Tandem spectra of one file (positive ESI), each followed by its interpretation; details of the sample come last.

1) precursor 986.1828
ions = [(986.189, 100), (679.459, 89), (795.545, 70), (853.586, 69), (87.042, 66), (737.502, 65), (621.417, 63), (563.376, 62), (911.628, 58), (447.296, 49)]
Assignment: No confident match or formula. RT = 603 s

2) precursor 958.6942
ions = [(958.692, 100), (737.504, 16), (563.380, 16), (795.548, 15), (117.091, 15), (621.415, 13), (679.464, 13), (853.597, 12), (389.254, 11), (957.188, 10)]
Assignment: No annotation. RT = 585 s

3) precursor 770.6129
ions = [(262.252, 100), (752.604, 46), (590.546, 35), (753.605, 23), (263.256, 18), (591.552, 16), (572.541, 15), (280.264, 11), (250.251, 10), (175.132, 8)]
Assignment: Likely formula C44H83NO9 ([M+H]+, ion C44H84NO9+). Likely class: Sphingolipids. Estimated probability 0.98. RT = 579 s.
Peak assignments: m/z 175.132 C9H19O3+; m/z 250.251 C17H32N+; m/z 262.252 C18H32N+; m/z 572.541 C38H70NO2+; m/z 590.546 C38H72NO3+; m/z 752.604 C44H82NO8+; m/z 753.605 C44H83NO8+•

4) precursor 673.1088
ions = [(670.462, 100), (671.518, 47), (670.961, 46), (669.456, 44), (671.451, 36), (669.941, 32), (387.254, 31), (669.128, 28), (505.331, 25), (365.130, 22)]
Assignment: No confident match or formula. RT = 604 s

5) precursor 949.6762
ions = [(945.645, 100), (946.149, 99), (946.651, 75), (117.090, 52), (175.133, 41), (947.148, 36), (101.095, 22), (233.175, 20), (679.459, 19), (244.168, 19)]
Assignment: No annotation. RT = 585 s

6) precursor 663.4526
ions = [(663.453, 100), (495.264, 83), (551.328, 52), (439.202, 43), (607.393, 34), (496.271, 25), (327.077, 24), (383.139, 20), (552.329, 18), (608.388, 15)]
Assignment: Neutral formula C42H63O4P ([M+H]+); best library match Tris(2,4-di-tert-butylphenyl)phosphate, SMILES c1cc(OP(=O)(Oc2ccc(C(C)(C)C)cc2C(C)(C)C)Oc2ccc(C(C)(C)C)cc2C(C)(C)C)c(C(C)(C)C)cc1C(C)(C)C. Belongs to Organic acids and derivatives / Organic phosphoric acids and derivatives. RT = 619 s.
Peak assignments: m/z 327.077 C18H16O4P+; m/z 383.139 C22H24O4P+; m/z 439.202 C26H32O4P+; m/z 495.264 C30H40O4P+; m/z 496.271 C30H41O4P+•; m/z 551.328 C34H48O4P+; m/z 663.453 C42H64O4P+ precursor

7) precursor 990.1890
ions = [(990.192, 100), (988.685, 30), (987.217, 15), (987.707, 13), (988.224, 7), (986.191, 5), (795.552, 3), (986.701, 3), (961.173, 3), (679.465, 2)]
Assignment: Unassigned. RT = 596 s

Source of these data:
Organism: Homo sapiens
Instrument: maXis
Material: feces
Data set: Danone fermentation study
MassIVE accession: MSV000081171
